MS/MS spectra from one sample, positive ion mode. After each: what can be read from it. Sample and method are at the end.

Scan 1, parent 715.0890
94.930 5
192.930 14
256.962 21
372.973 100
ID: Unknown. CE 27.5.

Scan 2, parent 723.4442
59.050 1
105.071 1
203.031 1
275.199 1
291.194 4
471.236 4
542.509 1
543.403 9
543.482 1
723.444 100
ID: Unknown. CE 27.5.

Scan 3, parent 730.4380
67.055 86 C5H7+
79.055 93 C6H7+
81.071 88 C6H9+
93.070 77 C7H9+
105.070 60 C8H9+
107.086 65 C8H11+
135.081 78 C9H11O+
163.076 70 C10H11O2+
255.123 70 C13H19O5+
335.258 100 C21H35O3+
ID: Likely formula C37H60O13 ([M+NH4]+, ion C37H64NO13+). CE 27.5.

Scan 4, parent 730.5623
58.066 37 C3H8N+
59.050 10 C3H7O+
59.074 11
60.082 11
67.055 10 C5H7+
81.071 11 C6H9+
144.102 17 C7H14NO2+
236.149 100 C10H22NO5+
470.348 16 C26H48NO6+
730.562 100 C44H76NO7+ precursor
ID: [M+H]+ of DGTS 34:5, C44H75NO7 (rule-based lipid annotation). CE 27.5.

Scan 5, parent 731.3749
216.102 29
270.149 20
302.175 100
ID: Not annotated. CE 27.5.

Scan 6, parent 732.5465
57.034 6 C3H5O+
59.050 100 C3H7O+
115.076 3
117.091 39 C6H13O2+
175.133 13 C9H19O3+
233.175 4
ID: C36H74O13, seen as [M+NH4]+; assigned to PPG (12), CC(O)COC(C)COC(C)COC(C)COC(C)COC(C)COC(C)COC(C)COC(C)COC(C)COC(C)COC(C)CO. Class: Organooxygen compounds. CE 27.5.
Ranked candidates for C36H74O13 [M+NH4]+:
PPG (12), CC(O)COC(C)COC(C)COC(C)COC(C)COC(C)COC(C)COC(C)COC(C)COC(C)COC(C)COC(C)CO 0.94
not listed 0.06

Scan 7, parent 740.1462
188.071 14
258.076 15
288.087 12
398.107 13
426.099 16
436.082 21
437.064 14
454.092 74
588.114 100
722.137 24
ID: Unknown. CE 27.5.

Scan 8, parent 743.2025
71.050 7 C4H7O+
85.029 13 C4H5O2+
97.029 3
129.055 3
303.050 100 C15H11O7+
ID: Composition C32H39O20+; not identified further. Class: Flavonoids. CE 27.5.

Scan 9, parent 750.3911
85.029 37 C4H5O2+
85.065 97 C5H9O+
109.102 25 C8H13+
121.102 24 C9H13+
161.133 27 C12H17+
229.195 29 C17H25+
269.227 24 C20H29+
287.237 71 C20H31O+
305.247 72 C20H33O2+
323.258 100 C20H35O3+
ID: Likely formula C35H56O16 ([M+NH4]+, ion C35H60NO16+). CE 27.5.

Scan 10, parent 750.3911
85.029 37 C4H5O2+
85.065 97 C5H9O+
109.102 25 C8H13+
121.102 24 C9H13+
161.133 27 C12H17+
229.195 29 C17H25+
269.227 24 C20H29+
287.237 71 C20H31O+
305.247 72 C20H33O2+
323.258 100 C20H35O3+
ID: Likely formula C35H56O16 ([M+NH4]+, ion C35H60NO16+). CE 27.5.

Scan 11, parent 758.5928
58.066 26 C3H8N+
59.074 8
60.082 15
86.097 33
125.000 21
144.102 10 C7H14NO2+
184.074 100
236.149 63 C10H22NO5+
498.378 8
758.592 69 C46H80NO7+ precursor
ID: [M+H]+ of DGTS 36:5, C46H79NO7 (rule-based lipid annotation). CE 27.5.

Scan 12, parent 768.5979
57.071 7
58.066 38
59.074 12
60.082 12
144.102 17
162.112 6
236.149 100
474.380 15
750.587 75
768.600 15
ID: No annotation. CE 27.5.

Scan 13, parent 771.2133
81.034 3
89.039 8 C7H5+
117.034 21 C8H5O+
145.029 52 C9H5O2+
149.060 8 C9H9O2+
177.055 100 C10H9O3+
287.055 5 C15H11O6+
321.097 4
329.066 6 C17H13O7+
339.108 4
ID: Composition C37H39O18+; not identified further. Class: Flavonoids. CE 27.5.

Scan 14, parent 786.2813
85.029 17 C4H5O2+
127.039 13 C6H7O3+
137.060 100 C8H9O2+
175.076 31 C11H11O2+
187.075 14 C12H11O2+
219.081 14 C16H11O+
251.107 24 C17H15O2+
279.102 15 C18H15O3+
311.128 57 C19H19O4+
323.128 24 C20H19O4+
ID: Likely formula C35H44O19 ([M+NH4]+, ion C35H48NO19+). CE 27.5.

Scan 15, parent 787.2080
81.034 3
89.039 7 C7H5+
117.034 20 C8H5O+
145.029 52 C9H5O2+
149.060 7 C9H9O2+
177.055 100 C10H9O3+
303.050 6 C15H11O7+
321.097 4 C16H17O7+
339.108 4
345.061 5 C17H13O8+
ID: Composition C37H39O19+; not identified further. Class: Flavonoids. CE 27.5.

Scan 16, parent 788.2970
85.029 25 C4H5O2+
137.060 58 C8H9O2+
151.075 44 C9H11O2+
163.075 16 C10H11O2+
189.091 19 C12H13O2+
227.107 14 C15H15O2+
255.101 15 C16H15O3+
287.128 22 C17H19O4+
331.154 100 C19H23O5+
343.154 31 C20H23O5+
ID: Likely formula C35H46O19 ([M+NH4]+, ion C35H50NO19+). Class: 2-arylbenzofuran flavonoids. CE 27.5.

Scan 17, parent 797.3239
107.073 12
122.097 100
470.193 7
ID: Unassigned. CE 27.5.

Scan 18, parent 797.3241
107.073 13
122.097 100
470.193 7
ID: Unknown. CE 27.5.

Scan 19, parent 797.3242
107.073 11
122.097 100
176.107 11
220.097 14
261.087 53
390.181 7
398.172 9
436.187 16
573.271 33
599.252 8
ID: Unknown. CE 27.5.

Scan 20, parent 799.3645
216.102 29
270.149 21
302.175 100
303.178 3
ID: No annotation. CE 27.5.

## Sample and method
Source given for the study: Adiantum capillus-veneris
Mass spectrometer: Q Exactive
Title: Reference metabolome of Adiantum capillus-veneris, several tissues, redundant spectra removed
